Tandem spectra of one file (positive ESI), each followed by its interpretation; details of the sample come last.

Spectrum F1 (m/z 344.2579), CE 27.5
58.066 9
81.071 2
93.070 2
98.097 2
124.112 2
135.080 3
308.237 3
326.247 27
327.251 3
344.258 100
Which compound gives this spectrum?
Ion C22H34NO2+, likely [M+H]+ of C22H33NO2; structure open. Likely class: Prenol lipids.
Fragment ions: 58.066 C3H8N+ | 81.071 C6H9+ | 93.070 C7H9+ | 98.097 C6H12N+ | 124.112 C8H14N+ | 135.080 C9H11O+ | 308.237 C22H30N+ | 326.247 C22H32NO+ | 344.258 precursor

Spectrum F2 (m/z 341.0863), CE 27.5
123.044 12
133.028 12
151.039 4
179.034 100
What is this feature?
Neutral formula C15H16O9 ([M+H]+); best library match Esculin, SMILES O=c1ccc2cc(OC3OC(CO)C(O)C(O)C3O)c(O)cc2o1. Ambiguous: Cichoriin (O=c1ccc2cc(O)c(OC3OC(CO)C(O)C(O)C3O)cc2o1) fits too. Compound class: Phenylpropanoids and polyketides / Coumarins and derivatives.
Fragment ions: 123.044 C7H7O2+ | 133.028 C8H5O2+ | 151.039 C8H7O3+ | 179.034 C9H7O4+

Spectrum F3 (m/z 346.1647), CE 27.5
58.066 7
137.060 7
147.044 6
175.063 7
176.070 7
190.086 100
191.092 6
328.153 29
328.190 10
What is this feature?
Ion C19H24NO5+, likely [M+H]+ of C19H23NO5; structure open.
Fragment ions: 58.066 C3H8N+ | 137.060 C8H9O2+ | 147.044 C9H7O2+ | 176.070 C10H10NO2+ | 190.086 C11H12NO2+ | 328.153 C19H22NO4+

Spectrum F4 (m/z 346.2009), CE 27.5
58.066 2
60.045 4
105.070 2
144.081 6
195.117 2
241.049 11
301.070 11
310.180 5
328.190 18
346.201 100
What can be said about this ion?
Ion formula C20H28NO4+; adduct and structure open. Likely class: Prenol lipids.
Fragment ions: 58.066 C3H8N+ | 60.045 C2H6NO+ | 105.070 C8H9+ | 144.081 C10H10N+ | 195.117 C15H15+ | 310.180 C20H24NO2+ | 328.190 C20H26NO3+ | 346.201 precursor

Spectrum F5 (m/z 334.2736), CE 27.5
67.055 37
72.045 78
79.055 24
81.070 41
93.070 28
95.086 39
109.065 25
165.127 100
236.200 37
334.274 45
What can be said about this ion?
Ion formula C21H36NO2+; adduct and structure open.
Fragment ions: 67.055 C5H7+ | 72.045 C3H6NO+ | 79.055 C6H7+ | 81.070 C6H9+ | 93.070 C7H9+ | 95.086 C7H11+ | 109.065 C7H9O+ | 165.127 C11H17O+ | 236.200 C15H26NO+ | 334.274 precursor

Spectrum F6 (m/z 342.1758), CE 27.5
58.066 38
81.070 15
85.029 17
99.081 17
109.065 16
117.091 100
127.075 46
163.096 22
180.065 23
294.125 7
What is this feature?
Ion formula C13H28NO9+; adduct and structure open. Likely class: Fatty Acyls.
Fragment ions: 81.070 C6H9+ | 85.029 C4H5O2+ | 99.081 C6H11O+ | 109.065 C7H9O+ | 117.091 C6H13O2+ | 127.075 C7H11O2+ | 163.096 C7H15O4+ | 180.065 C9H10NO3+

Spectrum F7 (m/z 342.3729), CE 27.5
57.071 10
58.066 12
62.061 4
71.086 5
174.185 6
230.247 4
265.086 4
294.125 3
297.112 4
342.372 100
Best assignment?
Ion C22H48NO+, likely [M+H]+ of C22H47NO; structure open. Likely class: Organonitrogen compounds.
Ranked candidates for C22H47NO [M+H]+: CCCCCCCCCCCCN(CCO)CCCCCCCC (in silico) 0.11 | not listed 0.89
Fragment ions: 57.071 C4H9+ | 58.066 C3H8N+ | 62.061 C2H8NO+ | 71.086 C5H11+ | 174.185 C10H24NO+ | 230.247 C14H32NO+ | 342.372 precursor

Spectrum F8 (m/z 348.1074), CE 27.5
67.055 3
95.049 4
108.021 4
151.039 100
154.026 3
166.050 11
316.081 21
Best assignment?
Ion C17H18NO7+, likely [M+H]+ of C17H17NO7; structure open. Likely class: Benzene and substituted derivatives.
Fragment ions: 151.039 C8H7O3+ | 166.050 C8H8NO3+ | 316.081 C16H14NO6+

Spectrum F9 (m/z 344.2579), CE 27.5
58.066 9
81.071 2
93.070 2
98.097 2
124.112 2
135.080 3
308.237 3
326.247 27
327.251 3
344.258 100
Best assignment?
Ion C22H34NO2+, likely [M+H]+ of C22H33NO2; structure open. Likely class: Prenol lipids.
Fragment ions: 58.066 C3H8N+ | 81.071 C6H9+ | 93.070 C7H9+ | 98.097 C6H12N+ | 124.112 C8H14N+ | 135.080 C9H11O+ | 308.237 C22H30N+ | 326.247 C22H32NO+ | 344.258 precursor

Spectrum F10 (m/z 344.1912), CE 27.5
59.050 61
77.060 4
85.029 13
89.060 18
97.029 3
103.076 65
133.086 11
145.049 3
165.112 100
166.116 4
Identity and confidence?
Ion C13H30NO9+, likely [M+NH4]+ of C13H26O9; structure open.
Ranked candidates for C13H26O9 [M+NH4]+: COCCOCCOCCOC1OC(CO)C(O)C(O)C1O (in silico) 0.16 | not listed 0.84
Fragment ions: 59.050 C3H7O+ | 85.029 C4H5O2+ | 89.060 C4H9O2+ | 103.076 C5H11O2+ | 133.086 C6H13O3+ | 165.112 C7H17O4+

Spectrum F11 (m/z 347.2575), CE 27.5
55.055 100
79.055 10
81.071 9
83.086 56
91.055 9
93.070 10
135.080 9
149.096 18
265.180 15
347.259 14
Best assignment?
Ion formula C22H35O3+; adduct and structure open.
Fragment ions: 55.055 C4H7+ | 79.055 C6H7+ | 81.071 C6H9+ | 83.086 C6H11+ | 91.055 C7H7+ | 93.070 C7H9+ | 135.080 C9H11O+ | 149.096 C10H13O+ | 265.180 C16H25O3+ | 347.259 precursor

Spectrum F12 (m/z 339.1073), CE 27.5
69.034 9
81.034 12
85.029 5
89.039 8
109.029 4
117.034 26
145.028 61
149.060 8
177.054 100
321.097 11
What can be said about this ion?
Ion formula C16H19O8+; adduct and structure open. Likely class: Cinnamic acids and derivatives.
Fragment ions: 69.034 C4H5O+ | 81.034 C5H5O+ | 85.029 C4H5O2+ | 89.039 C7H5+ | 109.029 C6H5O2+ | 117.034 C8H5O+ | 145.028 C9H5O2+ | 149.060 C9H9O2+ | 177.054 C10H9O3+ | 321.097 C16H17O7+

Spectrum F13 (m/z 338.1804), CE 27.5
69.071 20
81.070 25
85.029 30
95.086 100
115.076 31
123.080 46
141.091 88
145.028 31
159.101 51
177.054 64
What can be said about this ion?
Ion C14H28NO8+, likely [M+NH4]+ of C14H24O8; structure open.
Fragment ions: 69.071 C5H9+ | 81.070 C6H9+ | 85.029 C4H5O2+ | 95.086 C7H11+ | 115.076 C6H11O2+ | 123.080 C8H11O+ | 141.091 C8H13O2+ | 145.028 C9H5O2+ | 159.101 C8H15O3+ | 177.054 C10H9O3+

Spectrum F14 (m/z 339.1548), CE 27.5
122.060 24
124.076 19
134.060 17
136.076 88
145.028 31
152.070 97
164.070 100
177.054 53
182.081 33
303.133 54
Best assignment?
Ion formula C16H23N2O6+; adduct and structure open.
Fragment ions: 122.060 C7H8NO+ | 124.076 C7H10NO+ | 134.060 C8H8NO+ | 136.076 C8H10NO+ | 145.028 C9H5O2+ | 152.070 C8H10NO2+ | 164.070 C9H10NO2+ | 177.054 C10H9O3+ | 182.081 C9H12NO3+ | 303.133 C16H19N2O4+

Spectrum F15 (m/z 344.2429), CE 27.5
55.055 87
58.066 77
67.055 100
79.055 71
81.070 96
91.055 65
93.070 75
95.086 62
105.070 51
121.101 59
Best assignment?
Ion formula C18H34NO5+; adduct and structure open.
Fragment ions: 55.055 C4H7+ | 67.055 C5H7+ | 79.055 C6H7+ | 81.070 C6H9+ | 91.055 C7H7+ | 93.070 C7H9+ | 95.086 C7H11+ | 105.070 C8H9+ | 121.101 C9H13+

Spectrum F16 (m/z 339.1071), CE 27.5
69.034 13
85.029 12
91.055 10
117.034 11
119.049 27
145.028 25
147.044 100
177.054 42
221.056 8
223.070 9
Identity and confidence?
Ion formula C16H19O8+; adduct and structure open.
Fragment ions: 69.034 C4H5O+ | 85.029 C4H5O2+ | 91.055 C7H7+ | 117.034 C8H5O+ | 119.049 C8H7O+ | 145.028 C9H5O2+ | 147.044 C9H7O2+ | 177.054 C10H9O3+

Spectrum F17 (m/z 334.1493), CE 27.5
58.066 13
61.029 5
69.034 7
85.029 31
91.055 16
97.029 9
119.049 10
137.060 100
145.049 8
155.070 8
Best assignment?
Ion formula C14H24NO8+; adduct and structure open. Likely class: Organooxygen compounds.
Fragment ions: 61.029 C2H5O2+ | 69.034 C4H5O+ | 85.029 C4H5O2+ | 91.055 C7H7+ | 97.029 C5H5O2+ | 119.049 C8H7O+ | 137.060 C8H9O2+ | 145.049 C6H9O4+ | 155.070 C8H11O3+

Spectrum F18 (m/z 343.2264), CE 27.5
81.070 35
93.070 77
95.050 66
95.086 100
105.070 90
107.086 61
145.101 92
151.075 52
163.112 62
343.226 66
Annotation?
Ion formula C22H31O3+; adduct and structure open.
Fragment ions: 81.070 C6H9+ | 93.070 C7H9+ | 95.050 C6H7O+ | 95.086 C7H11+ | 105.070 C8H9+ | 107.086 C8H11+ | 145.101 C11H13+ | 151.075 C9H11O2+ | 163.112 C11H15O+ | 343.226 precursor

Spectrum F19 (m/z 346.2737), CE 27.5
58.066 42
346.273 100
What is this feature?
Ion formula C22H36NO2+; adduct and structure open.
Ranked candidates for C22H35NO2 [M+H]+: CN(C)CC1CC(CCC2CCCC2)CCC1(O)c1ccc(O)cc1 0.10 | CN(C)CC1CC2C3CC=C4CC(O)CCC4(C)C3CCC2(C)C1=O 0.05 | CN(C)CC1CC(CCC2CCCC2)CCC1(O)c1ccccc1O 0.04 | CN(C)CC1CC(CCC2CCCC2)CCC1(O)c1cccc(O)c1 0.04 | not listed 0.77
Fragment ions: 58.066 C3H8N+ | 346.273 precursor

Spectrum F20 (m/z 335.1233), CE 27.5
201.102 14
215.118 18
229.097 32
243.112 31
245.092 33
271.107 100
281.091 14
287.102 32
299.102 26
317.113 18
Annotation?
Ion C16H19N2O6+, likely [M+H]+ of C16H18N2O6; structure open.
Fragment ions: 201.102 C12H13N2O+ | 215.118 C13H15N2O+ | 229.097 C13H13N2O2+ | 243.112 C14H15N2O2+ | 245.092 C13H13N2O3+ | 271.107 C15H15N2O3+ | 281.091 C16H13N2O3+ | 287.102 C15H15N2O4+ | 299.102 C16H15N2O4+ | 317.113 C16H17N2O5+

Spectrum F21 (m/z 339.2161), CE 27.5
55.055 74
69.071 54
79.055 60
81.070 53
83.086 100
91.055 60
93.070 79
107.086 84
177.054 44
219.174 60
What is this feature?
Ion formula C19H31O5+; adduct and structure open.
Fragment ions: 55.055 C4H7+ | 69.071 C5H9+ | 79.055 C6H7+ | 81.070 C6H9+ | 83.086 C6H11+ | 91.055 C7H7+ | 93.070 C7H9+ | 107.086 C8H11+ | 177.054 C10H9O3+ | 219.174 C15H23O+

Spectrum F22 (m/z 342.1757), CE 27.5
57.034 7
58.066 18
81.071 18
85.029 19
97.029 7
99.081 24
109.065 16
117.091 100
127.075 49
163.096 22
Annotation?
Ion C13H28NO9+, likely [M+NH4]+ of C13H24O9; structure open. Likely class: Fatty Acyls.
Fragment ions: 57.034 C3H5O+ | 81.071 C6H9+ | 85.029 C4H5O2+ | 97.029 C5H5O2+ | 99.081 C6H11O+ | 109.065 C7H9O+ | 117.091 C6H13O2+ | 127.075 C7H11O2+ | 163.096 C7H15O4+

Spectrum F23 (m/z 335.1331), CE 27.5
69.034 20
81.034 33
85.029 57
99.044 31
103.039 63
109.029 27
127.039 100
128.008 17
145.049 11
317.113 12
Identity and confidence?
Ion C14H23O9+, likely [M+H]+ of C14H22O9; structure open.
Fragment ions: 69.034 C4H5O+ | 81.034 C5H5O+ | 85.029 C4H5O2+ | 99.044 C5H7O2+ | 103.039 C4H7O3+ | 109.029 C6H5O2+ | 127.039 C6H7O3+ | 145.049 C6H9O4+

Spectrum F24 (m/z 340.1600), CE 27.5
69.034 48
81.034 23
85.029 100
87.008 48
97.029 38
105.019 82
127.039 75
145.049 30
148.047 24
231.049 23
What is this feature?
Ion C13H26NO9+, likely [M+NH4]+ of C13H22O9; structure open.
Ranked candidates for C13H22O9 [M+NH4]+: CCCCOC1OC(COC(=O)CC(=O)O)C(O)C(O)C1O (in silico) 0.11 | CC(C)COC1OC(COC(=O)CC(=O)O)C(O)C(O)C1O (in silico) 0.03 | not listed 0.86
Fragment ions: 69.034 C4H5O+ | 81.034 C5H5O+ | 85.029 C4H5O2+ | 87.008 C3H3O3+ | 97.029 C5H5O2+ | 105.019 C3H5O4+ | 127.039 C6H7O3+ | 145.049 C6H9O4+

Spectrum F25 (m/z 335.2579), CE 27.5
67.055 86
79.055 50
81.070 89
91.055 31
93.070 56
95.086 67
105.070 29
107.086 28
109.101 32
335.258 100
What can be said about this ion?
Ion formula C21H35O3+; adduct and structure open.
Fragment ions: 67.055 C5H7+ | 79.055 C6H7+ | 81.070 C6H9+ | 91.055 C7H7+ | 93.070 C7H9+ | 95.086 C7H11+ | 105.070 C8H9+ | 107.086 C8H11+ | 109.101 C8H13+ | 335.258 precursor

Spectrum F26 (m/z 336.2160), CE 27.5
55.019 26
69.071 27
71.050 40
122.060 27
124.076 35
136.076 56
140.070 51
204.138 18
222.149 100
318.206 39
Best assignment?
Ion formula C19H30NO4+; adduct and structure open.
Fragment ions: 55.019 C3H3O+ | 69.071 C5H9+ | 71.050 C4H7O+ | 122.060 C7H8NO+ | 124.076 C7H10NO+ | 136.076 C8H10NO+ | 140.070 C7H10NO2+ | 204.138 C13H18NO+ | 222.149 C13H20NO2+ | 318.206 C19H28NO3+

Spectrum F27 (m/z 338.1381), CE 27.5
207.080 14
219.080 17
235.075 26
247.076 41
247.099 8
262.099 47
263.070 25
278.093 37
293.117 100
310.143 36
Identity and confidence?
Ion formula C20H20NO4+; adduct and structure open.
Fragment ions: 207.080 C15H11O+ | 219.080 C16H11O+ | 235.075 C16H11O2+ | 247.076 C17H11O2+ | 262.099 C18H14O2+• | 263.070 C17H11O3+ | 278.093 C18H14O3+• | 293.117 C19H17O3+ | 310.143 C19H20NO3+

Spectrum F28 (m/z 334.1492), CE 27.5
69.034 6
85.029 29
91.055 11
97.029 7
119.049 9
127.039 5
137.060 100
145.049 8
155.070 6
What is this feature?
Ion C14H24NO8+, likely [M+NH4]+ of C14H20O8; structure open. Likely class: Organooxygen compounds.
Ranked candidates for C14H20O8 [M+NH4]+: 2-Hydroxy-4-(2-hydroxyethyl)phenyl-beta-D-glucopyranoside, OCCc1ccc(OC2OC(CO)C(O)C(O)C2O)c(O)c1 0.20 | Cimidahurinine, OCCc1ccc(O)c(OC2OC(CO)C(O)C(O)C2O)c1 0.09 | not listed 0.71
Fragment ions: 69.034 C4H5O+ | 85.029 C4H5O2+ | 91.055 C7H7+ | 97.029 C5H5O2+ | 119.049 C8H7O+ | 127.039 C6H7O3+ | 137.060 C8H9O2+ | 145.049 C6H9O4+ | 155.070 C8H11O3+

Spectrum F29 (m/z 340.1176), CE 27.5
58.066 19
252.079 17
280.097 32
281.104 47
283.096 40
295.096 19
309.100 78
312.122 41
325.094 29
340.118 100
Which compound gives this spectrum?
Ion C19H18NO5+, likely [M+H]+ of C19H17NO5; structure open.
Fragment ions: 58.066 C3H8N+ | 252.079 C16H12O3+• | 280.097 C17H14NO3+ | 281.104 C17H15NO3+• | 283.096 C17H15O4+ | 295.096 C18H15O4+ | 309.100 C18H15NO4+• | 312.122 C18H18NO4+ | 325.094 C18H15NO5+• | 340.118 precursor

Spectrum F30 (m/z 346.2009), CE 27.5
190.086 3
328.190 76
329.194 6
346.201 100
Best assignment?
Ion formula C20H28NO4+; adduct and structure open. Likely class: Prenol lipids.
Fragment ions: 190.086 C11H12NO2+ | 328.190 C20H26NO3+ | 346.201 precursor

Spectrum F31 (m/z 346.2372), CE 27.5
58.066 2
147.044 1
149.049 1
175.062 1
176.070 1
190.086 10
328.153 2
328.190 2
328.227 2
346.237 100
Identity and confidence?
Ion formula C21H32NO3+; adduct and structure open.
Fragment ions: 58.066 C3H8N+ | 147.044 C9H7O2+ | 176.070 C10H10NO2+ | 190.086 C11H12NO2+ | 328.227 C21H30NO2+ | 346.237 precursor

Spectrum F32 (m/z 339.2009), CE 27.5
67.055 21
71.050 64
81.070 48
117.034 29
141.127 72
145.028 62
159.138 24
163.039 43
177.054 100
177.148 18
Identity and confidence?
Ion C15H31O8+, likely [M+H]+ of C15H30O8; structure open.
Fragment ions: 67.055 C5H7+ | 71.050 C4H7O+ | 81.070 C6H9+ | 117.034 C8H5O+ | 141.127 C9H17O+ | 145.028 C9H5O2+ | 159.138 C9H19O2+ | 163.039 C9H7O3+ | 177.054 C10H9O3+ | 177.148 C9H21O3+

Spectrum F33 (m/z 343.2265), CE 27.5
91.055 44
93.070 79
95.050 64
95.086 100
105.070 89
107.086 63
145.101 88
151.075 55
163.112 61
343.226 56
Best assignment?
Ion formula C22H31O3+; adduct and structure open.
Fragment ions: 91.055 C7H7+ | 93.070 C7H9+ | 95.050 C6H7O+ | 95.086 C7H11+ | 105.070 C8H9+ | 107.086 C8H11+ | 145.101 C11H13+ | 151.075 C9H11O2+ | 163.112 C11H15O+ | 343.226 precursor

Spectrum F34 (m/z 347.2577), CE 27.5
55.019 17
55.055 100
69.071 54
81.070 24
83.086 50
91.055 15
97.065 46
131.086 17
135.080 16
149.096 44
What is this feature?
Ion formula C22H35O3+; adduct and structure open.
Fragment ions: 55.019 C3H3O+ | 55.055 C4H7+ | 69.071 C5H9+ | 81.070 C6H9+ | 83.086 C6H11+ | 91.055 C7H7+ | 97.065 C6H9O+ | 131.086 C10H11+ | 135.080 C9H11O+ | 149.096 C10H13O+

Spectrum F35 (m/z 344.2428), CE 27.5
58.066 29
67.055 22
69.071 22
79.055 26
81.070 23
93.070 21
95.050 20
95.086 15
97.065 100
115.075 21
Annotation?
Ion formula C18H34NO5+; adduct and structure open.
Fragment ions: 67.055 C5H7+ | 69.071 C5H9+ | 79.055 C6H7+ | 81.070 C6H9+ | 93.070 C7H9+ | 95.050 C6H7O+ | 95.086 C7H11+ | 97.065 C6H9O+ | 115.075 C6H11O2+

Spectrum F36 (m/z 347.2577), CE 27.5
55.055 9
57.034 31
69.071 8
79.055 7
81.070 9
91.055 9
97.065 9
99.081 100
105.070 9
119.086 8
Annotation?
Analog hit: Testosterone propionate | CCC(=O)OC1CCC2C3CCC4=CC(=O)CCC4(C)C3CCC12C | [M+H]+ | delta +2.0157 | +H2. So [M+H]+ of C22H34O3. The scaffold is a hypothesis.
Fragment ions: 55.055 C4H7+ | 57.034 C3H5O+ | 69.071 C5H9+ | 79.055 C6H7+ | 81.070 C6H9+ | 91.055 C7H7+ | 97.065 C6H9O+ | 99.081 C6H11O+ | 105.070 C8H9+ | 119.086 C9H11+

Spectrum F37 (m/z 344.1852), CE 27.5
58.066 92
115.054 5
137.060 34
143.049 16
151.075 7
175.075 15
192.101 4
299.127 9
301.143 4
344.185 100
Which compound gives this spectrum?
Tembetarine, COc1ccc(CC2c3cc(O)c(OC)cc3CC[N+]2(C)C)cc1O or a close isomer (C20H26NO4, [M]+). Likely class: Isoquinolines and derivatives.
Ranked candidates for C20H26NO4 [M]+: Tembetarine, COc1ccc(CC2c3cc(O)c(OC)cc3CC[N+]2(C)C)cc1O 0.09 | COc1cc(CC2c3cc(O)c(OC)cc3CC[N+]2(C)C)ccc1O 0.09 | COc1ccc(CC2c3cc(OC)c(O)cc3CC[N+]2(C)C)cc1O 0.03 | not listed 0.79
Fragment ions: 58.066 C3H8N+ | 115.054 C9H7+ | 137.060 C8H9O2+ | 143.049 C10H7O+ | 151.075 C9H11O2+ | 175.075 C11H11O2+ | 192.101 C11H14NO2+ | 299.127 C18H19O4+ | 301.143 C18H21O4+ | 344.185 precursor

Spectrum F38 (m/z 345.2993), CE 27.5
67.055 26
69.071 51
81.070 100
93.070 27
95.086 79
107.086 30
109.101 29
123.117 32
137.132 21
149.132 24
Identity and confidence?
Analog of FA 18:1;O2; mass difference +30.0470, +C2H6. So [M+H]+ of C20H40O4. The formula is firmer than the structure.
Fragment ions: 67.055 C5H7+ | 69.071 C5H9+ | 81.070 C6H9+ | 93.070 C7H9+ | 95.086 C7H11+ | 107.086 C8H11+ | 109.101 C8H13+ | 123.117 C9H15+ | 137.132 C10H17+ | 149.132 C11H17+

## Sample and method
Study organism: Aconitum carmichaelii
Mass spectrometer: Q Exactive
Title: Reference metabolome of Aconitum carmichaelii, several tissues, redundant spectra removed
